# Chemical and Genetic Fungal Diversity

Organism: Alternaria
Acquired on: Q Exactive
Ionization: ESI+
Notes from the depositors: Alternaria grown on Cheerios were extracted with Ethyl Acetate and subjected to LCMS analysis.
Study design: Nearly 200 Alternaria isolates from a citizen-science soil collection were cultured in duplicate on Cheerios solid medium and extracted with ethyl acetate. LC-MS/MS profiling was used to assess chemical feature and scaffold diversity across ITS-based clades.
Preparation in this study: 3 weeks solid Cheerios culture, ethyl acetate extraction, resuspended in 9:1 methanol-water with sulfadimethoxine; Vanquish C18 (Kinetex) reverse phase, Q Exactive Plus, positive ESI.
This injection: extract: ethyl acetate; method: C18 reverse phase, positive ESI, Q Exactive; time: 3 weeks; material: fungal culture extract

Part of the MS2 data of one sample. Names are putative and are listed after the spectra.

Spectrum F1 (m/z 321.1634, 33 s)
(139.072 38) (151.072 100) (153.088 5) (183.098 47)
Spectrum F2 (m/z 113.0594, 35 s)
(57.034 6) [C3H5O+] (57.070 6) [C4H9+] (65.039 4) [C5H5+] (67.054 44) [C5H7+] (68.049 13) (69.033 51) [C4H5O+] (69.070 4) [C5H9+] (70.029 7) (70.065 4) (71.049 41) [C4H7O+] (72.937 9) (85.028 12) [C4H5O2+] (85.065 10) [C5H9O+] (90.947 5) (95.049 24) [C6H7O+] (96.008 4) (96.080 9) (113.059 100) [C6H9O2+ (precursor)]
Spectrum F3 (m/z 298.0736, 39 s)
(67.054 8) [C5H7+] (71.085 10) [C5H11+] (81.070 13) [C6H9+] (86.060 18) [C4H8NO+] (95.085 12) [C7H11+] (99.080 8) [C6H11O+] (109.101 8) [C8H13+] (130.065 10) [C9H8N+] (164.052 8) [C9H10NS+] (173.083 11) [C11H11NO+•] (206.063 46) [C11H12NOS+] (210.057 9) [C10H12NO2S+] (212.037 9) [C9H10NO3S+] (234.057 7) [C12H12NO2S+] (252.068 100) [C12H14NO3S+] (253.072 7) (279.231 7) (298.073 29) [C13H16NO5S+ (precursor)]
Spectrum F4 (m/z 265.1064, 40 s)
(67.054 8) [C5H7+] (69.070 10) [C5H9+] (81.070 12) [C6H9+] (83.049 17) [C5H7O+] (83.085 9) [C6H11+] (95.085 12) [C7H11+] (97.101 7) [C7H13+] (109.101 9) [C8H13+] (121.101 7) [C9H13+] (139.039 60) [C7H7O3+] (139.075 8) [C8H11O2+] (167.070 7) [C9H11O3+] (168.078 100) [C9H12O3+•] (203.106 77) [C13H15O2+] (223.069 12) (247.096 20) [C14H15O4+] (247.242 8) (265.106 91) [C14H17O5+ (precursor)]
Spectrum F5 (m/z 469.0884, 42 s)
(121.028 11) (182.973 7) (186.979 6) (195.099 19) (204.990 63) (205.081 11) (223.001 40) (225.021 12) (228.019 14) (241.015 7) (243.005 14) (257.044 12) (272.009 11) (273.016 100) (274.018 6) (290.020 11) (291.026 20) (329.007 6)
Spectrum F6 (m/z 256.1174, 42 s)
(60.044 15) [C2H6NO+] (81.070 7) [C6H9+] (95.049 8) [C6H7O+] (100.075 61) [C5H10NO+] (112.039 7) [C5H6NO2+] (123.080 8) [C8H11O+] (125.059 7) [C7H9O2+] (133.064 7) [C9H9O+] (151.075 28) [C9H11O2+] (153.054 9) [C8H9O3+] (178.086 7) [C10H12NO2+] (179.069 13) [C10H11O3+] (180.064 7) [C9H10NO3+] (196.096 9) [C10H14NO3+] (197.079 12) (211.107 9) (239.105 7) (256.117 100) [C12H18NO5+ (precursor)]
Spectrum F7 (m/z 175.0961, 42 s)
(55.018 5) [C3H3O+] (79.054 7) [C6H7+] (83.085 9) [C6H11+] (85.028 5) [C4H5O2+] (87.044 22) [C4H7O2+] (93.070 10) [C7H9+] (95.049 8) [C6H7O+] (97.065 8) [C6H9O+] (101.023 17) [C4H5O3+] (111.080 92) [C7H11O+] (113.059 14) [C6H9O2+] (115.039 38) [C5H7O3+] (121.064 8) [C8H9O+] (139.075 100) [C8H11O2+] (156.011 19) (157.015 13) (157.086 19) [C8H13O3+] (158.006 6)
Spectrum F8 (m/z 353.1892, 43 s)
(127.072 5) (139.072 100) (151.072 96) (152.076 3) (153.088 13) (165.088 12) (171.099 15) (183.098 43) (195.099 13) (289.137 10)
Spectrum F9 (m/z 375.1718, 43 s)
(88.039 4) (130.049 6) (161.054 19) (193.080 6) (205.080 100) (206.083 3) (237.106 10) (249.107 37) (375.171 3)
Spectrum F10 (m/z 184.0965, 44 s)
(81.070 7) [C6H9+] (83.049 5) [C5H7O+] (93.070 5) [C7H9+] (97.065 6) [C6H9O+] (121.064 6) [C8H9O+] (125.059 34) [C7H9O2+] (127.086 9) (139.075 43) [C8H11O2+] (140.070 7) [C7H10NO2+] (142.049 5) [C6H8NO3+] (142.086 8) [C7H12NO2+] (151.072 7) (155.081 27) (157.085 6) (165.102 5) (166.085 11) [C9H12NO2+] (167.070 25) [C9H11O3+] (184.096 100) [C9H14NO3+ (precursor)]
Spectrum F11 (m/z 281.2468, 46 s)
(55.054 36) [C4H7+] (57.070 37) [C4H9+] (67.054 30) [C5H7+] (69.070 100) [C5H9+] (81.070 62) [C6H9+] (83.085 94) [C6H11+] (95.085 69) [C7H11+] (97.101 100) [C7H13+] (109.101 46) [C8H13+] (111.117 48) [C8H15+] (121.101 29) [C9H13+] (123.116 27) [C9H15+] (133.101 35) [C10H13+] (147.116 32) [C11H15+] (161.132 32) (175.148 28) (245.226 71) [C18H29+] (263.236 55) [C18H31O+]
Spectrum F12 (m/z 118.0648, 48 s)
(53.039 11) [C4H5+] (55.054 6) (57.034 5) (58.065 5) (59.073 5) (60.044 4) (65.039 3) (72.081 46) (91.054 100) [C7H7+] (95.049 31) (100.075 4) (100.112 5) (105.045 6) (115.054 5) (118.065 96) [C8H8N+ (precursor)]
Spectrum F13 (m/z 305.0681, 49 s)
(62.990 9) [CH3OS+] (67.054 13) [C5H7+] (79.054 37) [C6H7+] (83.049 15) [C5H7O+] (94.041 10) (95.049 96) [C6H7O+] (97.028 100) [C5H5O2+] (107.049 34) [C7H7O+] (113.059 57) [C6H9O2+] (119.049 20) [C8H7O+] (121.028 10) [C7H5O2+] (135.044 31) [C8H7O2+] (136.052 21) [C8H8O2+•] (137.060 11) [C8H9O2+] (139.039 75) [C7H7O3+] (151.075 9) [C9H11O2+] (153.054 18) [C8H9O3+] (179.070 11) [C10H11O3+]
Spectrum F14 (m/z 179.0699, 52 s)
(79.054 7) [C6H7+] (95.049 9) [C6H7O+] (105.070 13) [C8H9+] (107.049 42) [C7H7O+] (119.049 5) (133.065 12) [C9H9O+] (135.044 100) [C8H7O2+] (136.047 5) (137.023 10) (137.059 4) (151.075 4) [C9H11O2+] (161.059 26) [C10H9O2+] (179.070 25) [C10H11O3+ (precursor)]
Spectrum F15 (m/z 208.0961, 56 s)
(84.959 18) (93.070 7) [C7H9+] (107.010 7) (120.080 20) [C8H10N+] (124.073 14) (130.065 7) [C9H8N+] (133.065 8) [C9H9O+] (135.044 7) [C8H7O2+] (143.996 11) (148.039 43) [C8H6NO2+] (148.075 24) [C9H10NO+] (149.023 21) [C8H5O3+] (149.096 8) [C10H13O+] (151.039 11) [C8H7O3+] (158.060 12) [C10H8NO+] (167.070 8) [C9H11O3+] (176.070 55) [C10H10NO2+] (208.096 100) [C11H14NO3+ (precursor)]
Spectrum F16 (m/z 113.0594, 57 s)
(57.034 3) [C3H5O+] (57.070 3) [C4H9+] (67.054 41) [C5H7+] (68.049 4) (69.033 33) [C4H5O+] (69.070 4) [C5H9+] (70.029 4) (71.049 32) [C4H7O+] (72.081 5) (72.937 6) (79.054 3) (85.065 10) [C5H9O+] (90.947 4) (95.013 19) (95.049 27) [C6H7O+] (96.008 3) (96.081 6) (113.059 100) [C6H9O2+ (precursor)]
Spectrum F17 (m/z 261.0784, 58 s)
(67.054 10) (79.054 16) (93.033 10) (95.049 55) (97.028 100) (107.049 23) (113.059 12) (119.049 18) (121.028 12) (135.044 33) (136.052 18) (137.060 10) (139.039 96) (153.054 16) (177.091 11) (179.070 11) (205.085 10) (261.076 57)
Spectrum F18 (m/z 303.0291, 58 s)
(113.059 22) [C6H9O2+] (118.065 26) [C8H8N+] (130.065 21) [C9H8N+] (143.073 8) (146.060 26) [C9H8NO+] (158.060 31) [C10H8NO+] (162.078 14) [C9H10N2O+•] (163.086 30) [C9H11N2O+] (173.070 11) [C10H9N2O+] (175.086 17) [C10H11N2O+] (176.070 16) [C10H10NO2+] (185.070 7) [C11H9N2O+] (206.036 18) [C11H9ClNO+] (219.031 25) [C11H8ClN2O+] (255.008 20) [C11H9Cl2N2O+] (273.019 100) [C11H11Cl2N2O2+] (274.022 7) (285.018 53) [C12H11Cl2N2O2+]
Spectrum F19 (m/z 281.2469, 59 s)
(55.054 31) [C4H7+] (57.070 37) [C4H9+] (67.054 27) [C5H7+] (69.070 100) [C5H9+] (81.070 61) [C6H9+] (83.085 91) [C6H11+] (95.085 66) [C7H11+] (97.101 100) [C7H13+] (109.101 46) [C8H13+] (111.117 48) [C8H15+] (119.085 24) [C9H11+] (121.101 29) [C9H13+] (123.116 25) [C9H15+] (133.101 38) [C10H13+] (147.116 33) [C11H15+] (161.132 33) (245.226 72) [C18H29+] (263.236 51) [C18H31O+]
Spectrum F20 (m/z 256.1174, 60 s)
(60.045 18) [C2H6NO+] (81.033 10) [C5H5O+] (81.070 13) [C6H9+] (83.049 13) [C5H7O+] (95.049 21) [C6H7O+] (95.085 12) [C7H11+] (97.065 12) [C6H9O+] (107.049 9) [C7H7O+] (113.059 19) [C6H9O2+] (123.080 10) [C8H11O+] (133.064 14) [C9H9O+] (151.075 31) [C9H11O2+] (153.054 17) [C8H9O3+] (161.059 9) [C10H9O2+] (179.070 28) [C10H11O3+] (197.080 22) [C10H13O4+] (210.022 20) (256.117 100) [C12H18NO5+ (precursor)]

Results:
F1 (321.1634): Unassigned.
F2 (113.0594): The ion is C6H9O2+.
F3 (298.0736): C13H16NO5S+; most likely C13H15NO5S as [M+H]+. No structure assigned. Confidence 0.90.
F4 (265.1064): The ion is C14H17O5+.
F5 (469.0884): Unknown.
F6 (256.1174): The ion is C12H18NO5+.
Candidates for C12H17NO5 [M+H]+, with the chance of each: Rubrobramide, CC(C)CC12NC(=O)C3(O)C(=O)CC(C)(OC13)O2: 0.10; CCC(C)C12NC(=O)C3(O)C(=O)CC(C)(OC31)O2: 0.03; not listed: 0.87
F7 (175.0961): C8H15O4+; most likely C8H14O4 as [M+H]+. No structure assigned.
F8 (353.1892): Unknown.
F9 (375.1718): No annotation.
F10 (184.0965): The ion is C9H14NO3+.
F11 (281.2468): The ion is C18H33O2+. Class: Fatty Acyls.
F12 (118.0648): The ion is C8H8N+. Confidence 1.00.
F13 (305.0681): C12H17O7S+; most likely C12H16O7S as [M+H]+. No structure assigned. Another ion of the same compound would help confirm this. Confidence 0.91.
F14 (179.0699): Level 3: related to the [M+H-H2O]+ ion of Caffeic acid, O=C(O)C=Cc1ccc(O)c(O)c1, with +CH4 (+16.0313 Da). That gives C10H11O3+. The scaffold is a hypothesis.
F15 (208.0961): Tentative composition C11H14NO3+. Confidence 0.78.
F16 (113.0594): The ion is C6H9O2+.
F17 (261.0784): No confident match or formula.
F18 (303.0291): C12H13Cl2N2O3+; most likely C12H12Cl2N2O3 as [M+H]+. No structure assigned.
F19 (281.2469): The ion is C18H33O2+. Class: Fatty Acyls.
F20 (256.1174): The ion is C12H18NO5+.
